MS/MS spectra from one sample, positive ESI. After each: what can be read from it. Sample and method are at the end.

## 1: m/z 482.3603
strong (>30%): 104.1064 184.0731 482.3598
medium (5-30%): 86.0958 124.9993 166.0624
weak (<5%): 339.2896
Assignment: Lipid LPC O-16:0 (C24H52NO6P, [M+H]+), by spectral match. The spectrum gives chain length, not branching or attachment site. Belongs to ether lysophosphatidylcholine. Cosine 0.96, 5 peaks. RT 13.2 min.
Peaks: m/z 482.3598 C24H53NO6P+ (precursor); m/z 184.0731 C5H15NO4P+; m/z 166.0624 C5H13NO3P+; m/z 124.9993 C2H6O4P+; m/z 104.1064 C5H14NO+; m/z 86.0958 C5H12N+

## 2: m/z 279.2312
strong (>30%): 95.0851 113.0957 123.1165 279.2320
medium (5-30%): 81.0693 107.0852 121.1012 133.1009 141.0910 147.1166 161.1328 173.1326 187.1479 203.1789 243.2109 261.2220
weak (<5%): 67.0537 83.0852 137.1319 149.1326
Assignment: The ion is C18H31O2+. Estimated probability 0.98. RT 12.9 min.
Peaks: m/z 279.2320 C18H31O2+ (precursor); m/z 243.2109 C18H27+ (2 H2O lost); m/z 203.1789 C15H23+ (C3H8O2 lost); m/z 161.1328 C12H17+; m/z 149.1326 C11H17+; m/z 147.1166 C11H15+; m/z 141.0910 C8H13O2+; m/z 133.1009 C10H13+; m/z 123.1165 C9H15+; m/z 121.1012 C9H13+; m/z 113.0957 C7H13O+; m/z 107.0852 C8H11+; m/z 95.0851 C7H11+; m/z 81.0693 C6H9+

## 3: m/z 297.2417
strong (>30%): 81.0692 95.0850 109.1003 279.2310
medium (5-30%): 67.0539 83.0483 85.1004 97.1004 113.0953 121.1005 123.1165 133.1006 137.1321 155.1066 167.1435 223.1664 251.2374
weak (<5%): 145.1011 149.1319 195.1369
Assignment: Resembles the [M+H-H2O]+ spectrum of FA 14:1 (m/z 209.1900); the precursor differs by +C4H8O2. (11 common, 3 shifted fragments) Ion formula C18H33O3+. The scaffold is a hypothesis. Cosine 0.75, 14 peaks. RT 13.6 min.
Peaks: m/z 279.2310 C18H31O2+ (H2O lost); m/z 195.1369 C12H19O2+; m/z 149.1319 C11H17+; m/z 137.1321 C10H17+; m/z 123.1165 C9H15+; m/z 121.1005 C9H13+; m/z 113.0953 C7H13O+; m/z 109.1003 C8H13+; m/z 97.1004 C7H13+; m/z 95.0850 C7H11+; m/z 85.1004 C6H13+; m/z 83.0483 C5H7O+; m/z 81.0692 C6H9+

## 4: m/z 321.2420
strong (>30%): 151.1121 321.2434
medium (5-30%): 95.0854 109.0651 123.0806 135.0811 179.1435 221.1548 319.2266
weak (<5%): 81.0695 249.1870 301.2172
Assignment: The ion is C20H33O3+. Estimated probability 1.00. RT 12.9 min.
Peaks: m/z 321.2434 C20H33O3+ (precursor); m/z 179.1435 C12H19O+; m/z 151.1121 C10H15O+; m/z 123.0806 C8H11O+; m/z 109.0651 C7H9O+; m/z 95.0854 C7H11+; m/z 81.0695 C6H9+
Ranked candidates for C20H32O3 [M+H]+: 11-(3,4-dimethyl-5-propylfuran-2-yl)undec-10-enoic acid, CCCc1oc(C=CCCCCCCCCC(=O)O)c(C)c1C: 28%; not listed: 72%

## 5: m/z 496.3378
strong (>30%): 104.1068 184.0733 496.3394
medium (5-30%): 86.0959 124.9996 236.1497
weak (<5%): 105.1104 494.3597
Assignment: [M+H]+ of LPC 16:0, C24H50NO7P (rule-based lipid annotation). Branching and the place of the chain on the backbone are not determined. RT 13.0 min.
Peaks: m/z 496.3394 C24H51NO7P+ (precursor); m/z 184.0733 C5H15NO4P+; m/z 124.9996 C2H6O4P+; m/z 104.1068 C5H14NO+; m/z 86.0959 C5H12N+

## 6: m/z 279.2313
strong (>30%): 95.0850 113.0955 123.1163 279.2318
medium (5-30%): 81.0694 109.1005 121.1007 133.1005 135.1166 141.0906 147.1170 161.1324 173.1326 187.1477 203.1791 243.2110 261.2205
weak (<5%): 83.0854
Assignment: The ion is C18H31O2+. Estimated probability 0.98. RT 12.9 min.
Peaks: m/z 279.2318 C18H31O2+ (precursor); m/z 261.2205 C18H29O+ (H2O lost); m/z 243.2110 C18H27+ (2 H2O lost); m/z 203.1791 C15H23+ (C3H8O2 lost); m/z 161.1324 C12H17+; m/z 147.1170 C11H15+; m/z 141.0906 C8H13O2+; m/z 135.1166 C10H15+; m/z 133.1005 C10H13+; m/z 123.1163 C9H15+; m/z 121.1007 C9H13+; m/z 113.0955 C7H13O+; m/z 109.1005 C8H13+; m/z 95.0850 C7H11+; m/z 81.0694 C6H9+

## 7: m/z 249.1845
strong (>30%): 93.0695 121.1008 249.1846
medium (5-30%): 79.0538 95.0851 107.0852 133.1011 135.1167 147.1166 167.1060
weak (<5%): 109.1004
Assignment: The ion is C16H25O2+. Estimated probability 1.00. RT 13.1 min.
Peaks: m/z 249.1846 C16H25O2+ (precursor); m/z 167.1060 C10H15O2+ (C6H10 lost); m/z 147.1166 C11H15+; m/z 135.1167 C10H15+; m/z 133.1011 C10H13+; m/z 121.1008 C9H13+; m/z 109.1004 C8H13+; m/z 107.0852 C8H11+; m/z 95.0851 C7H11+; m/z 93.0695 C7H9+; m/z 79.0538 C6H7+

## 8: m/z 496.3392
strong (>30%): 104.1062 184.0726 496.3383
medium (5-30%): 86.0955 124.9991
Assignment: Fragments are those of a lysophosphatidylcholine. Mass fits LPC 16:0, C24H50NO7P, as [M+H]+. RT 13.0 min.
Peaks: m/z 496.3383 C24H51NO7P+ (precursor); m/z 184.0726 C5H15NO4P+; m/z 124.9991 C2H6O4P+; m/z 104.1062 C5H14NO+; m/z 86.0955 C5H12N+

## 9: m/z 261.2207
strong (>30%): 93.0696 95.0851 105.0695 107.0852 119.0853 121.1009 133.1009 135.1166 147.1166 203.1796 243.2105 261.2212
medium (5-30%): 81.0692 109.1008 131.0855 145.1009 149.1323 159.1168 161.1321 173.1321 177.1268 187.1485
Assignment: The ion is C18H29O+. Estimated probability 1.00. RT 13.0 min.
Peaks: m/z 261.2212 C18H29O+ (precursor); m/z 243.2105 C18H27+ (H2O lost); m/z 203.1796 C15H23+ (C3H6O lost); m/z 187.1485 C14H19+ (C4H10O lost); m/z 177.1268 C12H17O+ (C6H12 lost); m/z 173.1321 C13H17+ (C5H12O lost); m/z 161.1321 C12H17+; m/z 159.1168 C12H15+; m/z 149.1323 C11H17+; m/z 147.1166 C11H15+; m/z 145.1009 C11H13+; m/z 135.1166 C10H15+; m/z 133.1009 C10H13+; m/z 131.0855 C10H11+; m/z 121.1009 C9H13+; m/z 119.0853 C9H11+; m/z 109.1008 C8H13+; m/z 107.0852 C8H11+; m/z 105.0695 C8H9+; m/z 95.0851 C7H11+; m/z 93.0696 C7H9+; m/z 81.0692 C6H9+

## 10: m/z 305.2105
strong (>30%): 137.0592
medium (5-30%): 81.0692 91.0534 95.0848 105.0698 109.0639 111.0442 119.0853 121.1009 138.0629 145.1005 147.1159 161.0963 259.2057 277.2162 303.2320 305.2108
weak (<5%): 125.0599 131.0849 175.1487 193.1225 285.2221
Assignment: The ion is C19H29O3+. Estimated probability 0.98. RT 13.1 min.
Peaks: m/z 305.2108 C19H29O3+ (precursor); m/z 277.2162 C18H29O2+ (CO lost); m/z 259.2057 C18H27O+ (CH2O2 lost); m/z 161.0963 C11H13O+; m/z 147.1159 C11H15+; m/z 145.1005 C11H13+; m/z 137.0592 C8H9O2+; m/z 131.0849 C10H11+; m/z 125.0599 C7H9O2+; m/z 121.1009 C9H13+; m/z 119.0853 C9H11+; m/z 111.0442 C6H7O2+; m/z 109.0639 C7H9O+; m/z 105.0698 C8H9+; m/z 95.0848 C7H11+; m/z 91.0534 C7H7+; m/z 81.0692 C6H9+

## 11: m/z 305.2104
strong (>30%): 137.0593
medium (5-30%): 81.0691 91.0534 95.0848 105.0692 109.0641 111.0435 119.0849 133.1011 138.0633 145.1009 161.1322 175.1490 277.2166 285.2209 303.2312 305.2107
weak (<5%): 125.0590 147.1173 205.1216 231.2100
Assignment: The ion is C19H29O3+. Estimated probability 0.98. RT 13.0 min.
Peaks: m/z 305.2107 C19H29O3+ (precursor); m/z 161.1322 C12H17+; m/z 147.1173 C11H15+; m/z 145.1009 C11H13+; m/z 137.0593 C8H9O2+; m/z 133.1011 C10H13+; m/z 119.0849 C9H11+; m/z 111.0435 C6H7O2+; m/z 109.0641 C7H9O+; m/z 105.0692 C8H9+; m/z 95.0848 C7H11+; m/z 91.0534 C7H7+; m/z 81.0691 C6H9+

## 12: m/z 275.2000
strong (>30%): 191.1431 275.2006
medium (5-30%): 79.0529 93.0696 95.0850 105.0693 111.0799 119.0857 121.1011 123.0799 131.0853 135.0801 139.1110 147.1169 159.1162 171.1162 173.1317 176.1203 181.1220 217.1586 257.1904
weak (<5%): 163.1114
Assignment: The ion is C18H27O2+. Estimated probability 1.00. RT 13.0 min.
Peaks: m/z 275.2006 C18H27O2+ (precursor); m/z 217.1586 C15H21O+ (C3H6O lost); m/z 191.1431 C13H19O+ (C5H8O lost); m/z 181.1220 C11H17O2+ (C7H10 lost); m/z 173.1317 C13H17+; m/z 171.1162 C13H15+; m/z 163.1114 C11H15O+; m/z 159.1162 C12H15+; m/z 147.1169 C11H15+; m/z 139.1110 C9H15O+; m/z 135.0801 C9H11O+; m/z 131.0853 C10H11+; m/z 123.0799 C8H11O+; m/z 121.1011 C9H13+; m/z 119.0857 C9H11+; m/z 111.0799 C7H11O+; m/z 105.0693 C8H9+; m/z 95.0850 C7H11+; m/z 93.0696 C7H9+

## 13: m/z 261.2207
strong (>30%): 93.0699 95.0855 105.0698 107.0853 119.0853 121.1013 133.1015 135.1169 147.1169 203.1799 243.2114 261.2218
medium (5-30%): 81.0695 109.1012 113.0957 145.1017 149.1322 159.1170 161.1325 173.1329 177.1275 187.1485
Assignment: The ion is C18H29O+. Estimated probability 1.00. RT 12.9 min.
Peaks: m/z 261.2218 C18H29O+ (precursor); m/z 187.1485 C14H19+ (C4H10O lost); m/z 177.1275 C12H17O+ (C6H12 lost); m/z 173.1329 C13H17+ (C5H12O lost); m/z 161.1325 C12H17+; m/z 159.1170 C12H15+; m/z 149.1322 C11H17+; m/z 147.1169 C11H15+; m/z 145.1017 C11H13+; m/z 135.1169 C10H15+; m/z 133.1015 C10H13+; m/z 121.1013 C9H13+; m/z 119.0853 C9H11+; m/z 113.0957 C7H13O+; m/z 109.1012 C8H13+; m/z 107.0853 C8H11+; m/z 105.0698 C8H9+; m/z 95.0855 C7H11+; m/z 93.0699 C7H9+; m/z 81.0695 C6H9+

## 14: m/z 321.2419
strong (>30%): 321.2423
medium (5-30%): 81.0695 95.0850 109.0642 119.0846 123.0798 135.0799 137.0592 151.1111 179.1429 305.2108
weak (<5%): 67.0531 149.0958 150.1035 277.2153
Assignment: The ion is C20H33O3+. Estimated probability 0.99. RT 13.0 min.
Peaks: m/z 321.2423 C20H33O3+ (precursor); m/z 305.2108 C19H29O3+ (CH4 lost); m/z 277.2153 C18H29O2+ (C2H4O lost); m/z 179.1429 C12H19O+; m/z 151.1111 C10H15O+; m/z 149.0958 C10H13O+; m/z 137.0592 C8H9O2+; m/z 135.0799 C9H11O+; m/z 123.0798 C8H11O+; m/z 119.0846 C9H11+; m/z 109.0642 C7H9O+; m/z 95.0850 C7H11+; m/z 81.0695 C6H9+; m/z 67.0531 C5H7+

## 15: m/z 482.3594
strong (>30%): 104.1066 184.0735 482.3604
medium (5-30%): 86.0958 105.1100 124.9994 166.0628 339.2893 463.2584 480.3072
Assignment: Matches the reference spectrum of LPC O-16:0: C24H52NO6P, ion [M+H]+. Branching and the place of the chain on the backbone are not determined. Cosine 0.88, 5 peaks. RT 13.1 min.
Peaks: m/z 482.3604 C24H53NO6P+ (precursor); m/z 184.0735 C5H15NO4P+; m/z 166.0628 C5H13NO3P+; m/z 124.9994 C2H6O4P+; m/z 104.1066 C5H14NO+; m/z 86.0958 C5H12N+

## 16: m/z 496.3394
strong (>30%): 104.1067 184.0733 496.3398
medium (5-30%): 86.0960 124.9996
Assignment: Fragments are those of a lysophosphatidylcholine. Mass fits LPC 16:0, C24H50NO7P, as [M+H]+. RT 13.0 min.
Peaks: m/z 496.3398 C24H51NO7P+ (precursor); m/z 184.0733 C5H15NO4P+; m/z 124.9996 C2H6O4P+; m/z 104.1067 C5H14NO+; m/z 86.0960 C5H12N+

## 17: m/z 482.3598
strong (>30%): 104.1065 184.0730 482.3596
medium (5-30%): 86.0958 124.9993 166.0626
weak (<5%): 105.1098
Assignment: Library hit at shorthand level: LPC O-16:0 | C24H52NO6P | [M+H]+. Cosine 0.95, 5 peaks. RT 13.3 min.
Peaks: m/z 482.3596 C24H53NO6P+ (precursor); m/z 184.0730 C5H15NO4P+; m/z 166.0626 C5H13NO3P+; m/z 124.9993 C2H6O4P+; m/z 104.1065 C5H14NO+; m/z 86.0958 C5H12N+

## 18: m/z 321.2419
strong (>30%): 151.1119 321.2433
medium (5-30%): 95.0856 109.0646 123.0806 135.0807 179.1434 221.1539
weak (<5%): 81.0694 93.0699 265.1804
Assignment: The ion is C20H33O3+. Estimated probability 1.00. RT 12.9 min.
Peaks: m/z 321.2433 C20H33O3+ (precursor); m/z 221.1539 C14H21O2+; m/z 179.1434 C12H19O+; m/z 151.1119 C10H15O+; m/z 135.0807 C9H11O+; m/z 123.0806 C8H11O+; m/z 109.0646 C7H9O+; m/z 95.0856 C7H11+; m/z 93.0699 C7H9+; m/z 81.0694 C6H9+
Ranked candidates for C20H32O3 [M+H]+: 11-(3,4-dimethyl-5-propylfuran-2-yl)undec-10-enoic acid, CCCc1oc(C=CCCCCCCCCC(=O)O)c(C)c1C: 28%; not listed: 72%

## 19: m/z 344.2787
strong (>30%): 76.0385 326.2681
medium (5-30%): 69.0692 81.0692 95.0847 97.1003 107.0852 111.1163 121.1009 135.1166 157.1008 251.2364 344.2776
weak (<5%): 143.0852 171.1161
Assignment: The ion is C19H38NO4+. Likely class: Carboxylic acids and derivatives. Estimated probability 1.00. RT 13.7 min.
Peaks: m/z 344.2776 C19H38NO4+ (precursor); m/z 326.2681 C19H36NO3+ (H2O lost); m/z 251.2364 C17H31O+ (C2H7NO3 lost); m/z 157.1008 C12H13+; m/z 143.0852 C11H11+; m/z 135.1166 C10H15+; m/z 121.1009 C9H13+; m/z 111.1163 C8H15+; m/z 107.0852 C8H11+; m/z 97.1003 C7H13+; m/z 95.0847 C7H11+; m/z 81.0692 C6H9+; m/z 76.0385 C2H6NO2+; m/z 69.0692 C5H9+

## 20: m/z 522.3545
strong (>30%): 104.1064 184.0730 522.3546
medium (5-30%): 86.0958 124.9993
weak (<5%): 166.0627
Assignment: [M+H]+ of LPC 18:1, C26H52NO7P (rule-based lipid annotation). RT 13.1 min.
Peaks: m/z 522.3546 C26H53NO7P+ (precursor); m/z 184.0730 C5H15NO4P+; m/z 124.9993 C2H6O4P+; m/z 104.1064 C5H14NO+; m/z 86.0958 C5H12N+

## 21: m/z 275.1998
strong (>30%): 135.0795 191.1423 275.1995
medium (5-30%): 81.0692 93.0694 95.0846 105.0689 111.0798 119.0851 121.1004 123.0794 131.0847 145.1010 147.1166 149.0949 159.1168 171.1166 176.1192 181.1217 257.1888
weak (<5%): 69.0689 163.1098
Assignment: The ion is C18H27O2+. Estimated probability 1.00. RT 13.0 min.
Peaks: m/z 275.1995 C18H27O2+ (precursor); m/z 257.1888 C18H25O+ (H2O lost); m/z 191.1423 C13H19O+ (C5H8O lost); m/z 181.1217 C11H17O2+ (C7H10 lost); m/z 171.1166 C13H15+; m/z 159.1168 C12H15+; m/z 149.0949 C10H13O+; m/z 147.1166 C11H15+; m/z 145.1010 C11H13+; m/z 135.0795 C9H11O+; m/z 131.0847 C10H11+; m/z 123.0794 C8H11O+; m/z 121.1004 C9H13+; m/z 119.0851 C9H11+; m/z 111.0798 C7H11O+; m/z 105.0689 C8H9+; m/z 95.0846 C7H11+; m/z 93.0694 C7H9+; m/z 81.0692 C6H9+

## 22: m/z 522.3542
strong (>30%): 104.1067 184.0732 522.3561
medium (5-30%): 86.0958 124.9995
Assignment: [M+H]+ of LPC 18:1, C26H52NO7P (rule-based lipid annotation). RT 13.1 min.
Peaks: m/z 522.3561 C26H53NO7P+ (precursor); m/z 184.0732 C5H15NO4P+; m/z 124.9995 C2H6O4P+; m/z 104.1067 C5H14NO+; m/z 86.0958 C5H12N+

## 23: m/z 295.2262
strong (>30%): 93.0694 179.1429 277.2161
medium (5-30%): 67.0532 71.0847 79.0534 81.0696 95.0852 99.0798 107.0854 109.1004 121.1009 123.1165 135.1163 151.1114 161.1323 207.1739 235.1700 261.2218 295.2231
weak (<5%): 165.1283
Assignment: Likely formula C18H30O3 ([M+H]+, ion C18H31O3+). Estimated probability 0.91. RT 13.0 min.
Peaks: m/z 295.2231 C18H31O3+ (precursor); m/z 277.2161 C18H29O2+ (H2O lost); m/z 207.1739 C14H23O+ (C4H8O2 lost); m/z 179.1429 C12H19O+; m/z 161.1323 C12H17+; m/z 151.1114 C10H15O+; m/z 135.1163 C10H15+; m/z 123.1165 C9H15+; m/z 121.1009 C9H13+; m/z 109.1004 C8H13+; m/z 107.0854 C8H11+; m/z 99.0798 C6H11O+; m/z 95.0852 C7H11+; m/z 93.0694 C7H9+; m/z 81.0696 C6H9+; m/z 79.0534 C6H7+; m/z 71.0847 C5H11+; m/z 67.0532 C5H7+

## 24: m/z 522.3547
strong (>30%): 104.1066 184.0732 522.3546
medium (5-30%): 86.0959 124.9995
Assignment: LPC 18:1, C26H52NO7P, [M+H]+; lysophosphatidylcholine by its class-specific fragments. Double-bond position and branching are not determined. RT 13.4 min.
Peaks: m/z 522.3546 C26H53NO7P+ (precursor); m/z 184.0732 C5H15NO4P+; m/z 124.9995 C2H6O4P+; m/z 104.1066 C5H14NO+; m/z 86.0959 C5H12N+

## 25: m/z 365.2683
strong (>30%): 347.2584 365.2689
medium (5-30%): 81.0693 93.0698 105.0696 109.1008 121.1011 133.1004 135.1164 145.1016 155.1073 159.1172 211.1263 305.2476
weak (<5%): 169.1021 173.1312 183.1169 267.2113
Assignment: The ion is C22H37O4+. Estimated probability 1.00. RT 13.2 min.
Peaks: m/z 365.2689 C22H37O4+ (precursor); m/z 347.2584 C22H35O3+ (H2O lost); m/z 305.2476 C20H33O2+ (C2H4O2 lost); m/z 183.1169 C14H15+; m/z 173.1312 C13H17+; m/z 159.1172 C12H15+; m/z 145.1016 C11H13+; m/z 135.1164 C10H15+; m/z 133.1004 C10H13+; m/z 121.1011 C9H13+; m/z 109.1008 C8H13+; m/z 105.0696 C8H9+; m/z 93.0698 C7H9+; m/z 81.0693 C6H9+
Ranked candidates for C22H36O4 [M+H]+: Ciprostene (calcium salt), CCCCCC(O)C=CC1C(O)CC2(C)CC(=CCCCC(=O)O)CC12: 22%; not listed: 78%

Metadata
Organism or sample type: Dichothrix
Mass spectrometer: impact II
Preparation in this study: Organic extracts (MeOH; BuOH and EtOAc fractions of Dichothrix) analyzed by LC-MS/MS on a Bruker impact II.
Run details: extract: ethyl acetate
Study: Sea Urchin Feeding studies
Repository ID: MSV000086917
